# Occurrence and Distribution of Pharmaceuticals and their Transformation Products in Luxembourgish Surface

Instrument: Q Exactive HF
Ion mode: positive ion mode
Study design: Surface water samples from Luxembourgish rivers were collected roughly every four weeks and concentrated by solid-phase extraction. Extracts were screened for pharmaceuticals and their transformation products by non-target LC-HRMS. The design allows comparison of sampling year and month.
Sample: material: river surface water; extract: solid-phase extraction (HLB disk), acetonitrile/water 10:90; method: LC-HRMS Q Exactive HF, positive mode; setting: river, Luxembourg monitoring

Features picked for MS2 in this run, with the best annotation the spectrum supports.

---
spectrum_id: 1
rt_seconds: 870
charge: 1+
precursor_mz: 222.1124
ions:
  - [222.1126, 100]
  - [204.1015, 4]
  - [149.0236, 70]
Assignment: Composition C12H16NO3+; not identified further.
Fragment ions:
  149.0236 C8H5O3+
  204.1015 C12H14NO2+
  222.1126 precursor

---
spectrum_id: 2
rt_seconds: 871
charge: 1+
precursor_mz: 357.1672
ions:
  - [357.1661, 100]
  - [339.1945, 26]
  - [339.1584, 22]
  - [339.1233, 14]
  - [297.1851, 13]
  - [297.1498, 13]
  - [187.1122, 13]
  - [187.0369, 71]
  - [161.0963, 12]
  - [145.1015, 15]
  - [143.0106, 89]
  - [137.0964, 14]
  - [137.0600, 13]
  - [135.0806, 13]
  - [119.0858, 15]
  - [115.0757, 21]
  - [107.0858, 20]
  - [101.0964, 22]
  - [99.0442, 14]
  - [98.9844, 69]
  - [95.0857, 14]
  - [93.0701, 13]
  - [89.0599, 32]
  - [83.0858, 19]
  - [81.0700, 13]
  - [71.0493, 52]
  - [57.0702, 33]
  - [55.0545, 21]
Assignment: Composition C19H26NaO5+; not identified further. This ion alone may not settle the call.
Fragment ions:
  55.0545 C4H7+
  57.0702 C4H9+
  71.0493 C4H7O+
  81.0700 C6H9+
  83.0858 C6H11+
  93.0701 C7H9+
  95.0857 C7H11+
  99.0442 C5H7O2+
  101.0964 C6H13O+
  107.0858 C8H11+
  115.0757 C6H11O2+
  119.0858 C9H11+
  135.0806 C9H11O+
  137.0600 C8H9O2+
  137.0964 C9H13O+
  143.0106 C7H4NaO2+
  145.1015 C11H13+
  161.0963 C11H13O+
  187.0369 C9H8NaO3+
  187.1122 C13H15O+
  297.1498 C19H21O3+
  339.1584 C19H24NaO4+
  357.1661 precursor

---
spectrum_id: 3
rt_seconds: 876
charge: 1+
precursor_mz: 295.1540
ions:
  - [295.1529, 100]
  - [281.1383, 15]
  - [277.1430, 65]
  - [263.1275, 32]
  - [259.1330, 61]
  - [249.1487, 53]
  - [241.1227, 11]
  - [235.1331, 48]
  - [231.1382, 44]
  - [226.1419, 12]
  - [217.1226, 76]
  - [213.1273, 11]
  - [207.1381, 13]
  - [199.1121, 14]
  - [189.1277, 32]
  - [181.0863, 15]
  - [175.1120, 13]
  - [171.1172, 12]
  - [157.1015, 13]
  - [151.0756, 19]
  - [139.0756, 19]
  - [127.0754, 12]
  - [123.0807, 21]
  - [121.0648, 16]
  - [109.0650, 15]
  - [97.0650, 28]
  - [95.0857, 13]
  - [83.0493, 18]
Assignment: Likely formula C16H22O5 ([M+H]+, ion C16H23O5+).
Structure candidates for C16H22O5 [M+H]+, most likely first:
  12% CC1=C(C=O)OC2OC3(C)CCC4C(C)CCC1C24OO3
  3% CC=C1C(=O)OC2OC3(C)CCC4C(C)CCC1C24OO3
  85% something else
Fragment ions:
  83.0493 C5H7O+
  95.0857 C7H11+
  97.0650 C6H9O+
  109.0650 C7H9O+
  121.0648 C8H9O+
  123.0807 C8H11O+
  127.0754 C7H11O2+
  139.0756 C8H11O2+
  151.0756 C9H11O2+
  157.1015 C12H13+
  171.1172 C13H15+
  175.1120 C12H15O+
  181.0863 C10H13O3+
  189.1277 C13H17O+
  199.1121 C14H15O+
  207.1381 C13H19O2+
  213.1273 C15H17O+
  217.1226 C14H17O2+
  231.1382 C15H19O2+
  235.1331 C14H19O3+
  241.1227 C16H17O2+
  249.1487 C15H21O3+
  259.1330 C16H19O3+
  263.1275 C15H19O4+
  277.1430 C16H21O4+
  281.1383 C15H21O5+
  295.1529 precursor

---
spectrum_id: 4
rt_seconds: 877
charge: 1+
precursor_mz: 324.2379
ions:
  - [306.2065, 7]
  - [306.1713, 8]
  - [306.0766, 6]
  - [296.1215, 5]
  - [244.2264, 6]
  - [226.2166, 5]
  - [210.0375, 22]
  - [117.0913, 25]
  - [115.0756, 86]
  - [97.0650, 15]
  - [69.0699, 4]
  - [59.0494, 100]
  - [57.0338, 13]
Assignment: Likely formula C15H30O6 ([M+NH4]+, ion C15H34NO6+).
Fragment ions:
  57.0338 C3H5O+
  59.0494 C3H7O+
  69.0699 C5H9+
  97.0650 C6H9O+
  115.0756 C6H11O2+
  117.0913 C6H13O2+
  226.2166 C14H28NO+
  244.2264 C14H30NO2+

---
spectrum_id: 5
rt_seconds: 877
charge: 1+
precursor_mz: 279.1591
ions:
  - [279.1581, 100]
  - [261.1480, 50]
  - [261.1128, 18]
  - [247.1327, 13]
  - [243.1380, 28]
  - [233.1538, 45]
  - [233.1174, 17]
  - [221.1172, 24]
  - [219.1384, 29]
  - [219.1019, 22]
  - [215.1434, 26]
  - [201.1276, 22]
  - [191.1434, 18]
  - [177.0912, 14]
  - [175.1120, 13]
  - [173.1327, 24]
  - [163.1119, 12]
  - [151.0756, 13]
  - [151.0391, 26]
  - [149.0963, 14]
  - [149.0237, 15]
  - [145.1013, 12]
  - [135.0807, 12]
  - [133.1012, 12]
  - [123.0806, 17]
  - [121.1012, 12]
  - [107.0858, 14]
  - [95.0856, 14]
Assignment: Level 3: related to the [M+H-H2O]+ ion of artemisinin, CC1CCC2C(C)C(=O)OC3OC4(C)CCC1C32OO4, with +CH2 (+14.0157 Da). (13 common, 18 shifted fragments) Ion formula C16H23O4+. The scaffold is a hypothesis.
Fragment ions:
  95.0856 C7H11+
  107.0858 C8H11+
  121.1012 C9H13+
  123.0806 C8H11O+
  133.1012 C10H13+
  135.0807 C9H11O+
  145.1013 C11H13+
  149.0963 C10H13O+
  151.0756 C9H11O2+
  163.1119 C11H15O+
  173.1327 C13H17+
  175.1120 C12H15O+
  177.0912 C11H13O2+
  191.1434 C13H19O+
  201.1276 C14H17O+
  215.1434 C15H19O+
  219.1384 C14H19O2+
  221.1172 C13H17O3+
  233.1538 C15H21O2+
  243.1380 C16H19O2+
  247.1327 C15H19O3+
  261.1480 C16H21O3+
  279.1581 precursor

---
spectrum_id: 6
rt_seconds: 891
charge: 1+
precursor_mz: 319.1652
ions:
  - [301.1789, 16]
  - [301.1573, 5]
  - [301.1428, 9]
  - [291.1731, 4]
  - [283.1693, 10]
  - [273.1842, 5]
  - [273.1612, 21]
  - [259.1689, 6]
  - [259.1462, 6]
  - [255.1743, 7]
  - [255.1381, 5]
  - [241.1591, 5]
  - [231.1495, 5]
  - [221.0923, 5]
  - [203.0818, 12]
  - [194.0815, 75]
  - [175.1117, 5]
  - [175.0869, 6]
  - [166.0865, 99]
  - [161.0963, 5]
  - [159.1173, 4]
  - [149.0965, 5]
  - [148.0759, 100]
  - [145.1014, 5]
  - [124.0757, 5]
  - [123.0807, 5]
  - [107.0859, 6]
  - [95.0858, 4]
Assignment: Likely formula C17H22N2O4 ([M+H]+, ion C17H23N2O4+).
Fragment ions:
  95.0858 C7H11+
  107.0859 C8H11+
  123.0807 C8H11O+
  124.0757 C7H10NO+
  145.1014 C11H13+
  148.0759 C9H10NO+
  149.0965 C10H13O+
  159.1173 C12H15+
  161.0963 C11H13O+
  166.0865 C9H12NO2+
  175.0869 C10H11N2O+
  175.1117 C12H15O+
  194.0815 C10H12NO3+
  203.0818 C11H11N2O2+
  221.0923 C11H13N2O3+
  231.1495 C14H19N2O+
  273.1612 C16H21N2O2+

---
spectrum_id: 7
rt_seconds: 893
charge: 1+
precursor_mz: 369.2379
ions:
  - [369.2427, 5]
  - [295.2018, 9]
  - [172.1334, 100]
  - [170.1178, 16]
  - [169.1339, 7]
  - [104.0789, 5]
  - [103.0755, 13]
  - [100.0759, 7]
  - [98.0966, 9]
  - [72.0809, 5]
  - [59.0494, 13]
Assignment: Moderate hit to Perindopril, CCCC(NC(C)C(=O)N1C(C(=O)O)CC2CCCCC21)C(=O)OCC; C19H32N2O5 as [M+H]+. The formula is firmer than the structure. Belongs to Organic acids and derivatives / Carboxylic acids and derivatives.
Fragment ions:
  72.0809 C4H10N+
  98.0966 C6H12N+
  170.1178 C9H16NO2+
  172.1334 C9H18NO2+
  295.2018 C16H27N2O3+
  369.2427 precursor

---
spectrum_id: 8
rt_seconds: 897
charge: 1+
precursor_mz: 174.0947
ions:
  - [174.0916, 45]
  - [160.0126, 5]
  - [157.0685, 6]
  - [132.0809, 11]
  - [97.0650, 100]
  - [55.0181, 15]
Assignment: Composition C8H16NOS+; not identified further.
Fragment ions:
  55.0181 C3H3O+
  97.0650 C6H9O+
  157.0685 C8H13OS+

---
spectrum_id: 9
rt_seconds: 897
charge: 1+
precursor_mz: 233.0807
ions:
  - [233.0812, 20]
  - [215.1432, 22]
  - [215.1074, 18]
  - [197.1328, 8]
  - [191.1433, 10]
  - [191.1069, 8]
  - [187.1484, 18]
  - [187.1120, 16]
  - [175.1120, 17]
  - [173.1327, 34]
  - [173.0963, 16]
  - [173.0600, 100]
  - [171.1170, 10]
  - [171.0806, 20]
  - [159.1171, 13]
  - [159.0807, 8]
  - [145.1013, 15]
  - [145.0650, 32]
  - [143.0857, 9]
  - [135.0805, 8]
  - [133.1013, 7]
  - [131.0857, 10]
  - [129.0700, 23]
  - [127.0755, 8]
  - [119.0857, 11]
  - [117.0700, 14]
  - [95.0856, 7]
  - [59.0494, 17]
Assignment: Composition C13H13O4+; not identified further.
Fragment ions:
  59.0494 C3H7O+
  117.0700 C9H9+
  119.0857 C9H11+
  129.0700 C10H9+
  131.0857 C10H11+
  133.1013 C10H13+
  135.0805 C9H11O+
  143.0857 C11H11+
  145.0650 C10H9O+
  145.1013 C11H13+
  159.0807 C11H11O+
  171.0806 C12H11O+
  173.0600 C11H9O2+
  233.0812 precursor

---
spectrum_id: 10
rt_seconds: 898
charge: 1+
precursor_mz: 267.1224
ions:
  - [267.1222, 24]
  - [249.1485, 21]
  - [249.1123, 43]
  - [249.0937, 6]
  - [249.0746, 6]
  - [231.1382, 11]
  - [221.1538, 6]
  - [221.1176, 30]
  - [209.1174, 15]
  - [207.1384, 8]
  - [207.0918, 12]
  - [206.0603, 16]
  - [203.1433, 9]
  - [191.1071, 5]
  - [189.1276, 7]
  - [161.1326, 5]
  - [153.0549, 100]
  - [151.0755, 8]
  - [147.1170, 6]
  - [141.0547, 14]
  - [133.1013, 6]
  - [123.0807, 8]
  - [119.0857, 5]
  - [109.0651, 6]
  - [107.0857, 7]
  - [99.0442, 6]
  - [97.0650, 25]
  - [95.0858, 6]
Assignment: Composition C14H19O5+; not identified further.
Fragment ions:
  95.0858 C7H11+
  97.0650 C6H9O+
  99.0442 C5H7O2+
  107.0857 C8H11+
  109.0651 C7H9O+
  119.0857 C9H11+
  123.0807 C8H11O+
  133.1013 C10H13+
  141.0547 C7H9O3+
  147.1170 C11H15+
  151.0755 C9H11O2+
  153.0549 C8H9O3+
  161.1326 C12H17+
  189.1276 C13H17O+
  191.1071 C12H15O2+
  209.1174 C12H17O3+
  221.1176 C13H17O3+
  249.1123 C14H17O4+
  267.1222 precursor

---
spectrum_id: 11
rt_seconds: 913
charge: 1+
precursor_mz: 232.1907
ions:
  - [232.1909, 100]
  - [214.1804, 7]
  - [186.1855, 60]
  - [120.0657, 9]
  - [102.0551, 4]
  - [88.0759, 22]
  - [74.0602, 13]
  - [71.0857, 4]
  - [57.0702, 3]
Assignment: Likely formula C12H25NO3 ([M+H]+, ion C12H26NO3+). Class: Carboxylic acids and derivatives.
Structure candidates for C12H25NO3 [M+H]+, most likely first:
  15% CCCCCCCCN(CCO)CC(=O)O (in silico)
  85% something else
Fragment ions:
  57.0702 C4H9+
  71.0857 C5H11+
  74.0602 C3H8NO+
  88.0759 C4H10NO+
  102.0551 C4H8NO2+
  120.0657 C4H10NO3+
  186.1855 C11H24NO+
  214.1804 C12H24NO2+
  232.1909 precursor

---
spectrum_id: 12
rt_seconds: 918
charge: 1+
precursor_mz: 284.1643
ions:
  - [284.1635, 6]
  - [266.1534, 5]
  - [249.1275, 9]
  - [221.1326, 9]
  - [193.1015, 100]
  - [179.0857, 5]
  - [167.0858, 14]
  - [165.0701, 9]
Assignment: Composition C18H22NO2+; not identified further. Class: Benzene and substituted derivatives.
Fragment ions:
  165.0701 C13H9+
  167.0858 C13H11+
  179.0857 C14H11+
  193.1015 C15H13+
  221.1326 C17H17+
  249.1275 C18H17O+
  266.1534 C18H20NO+
  284.1635 precursor
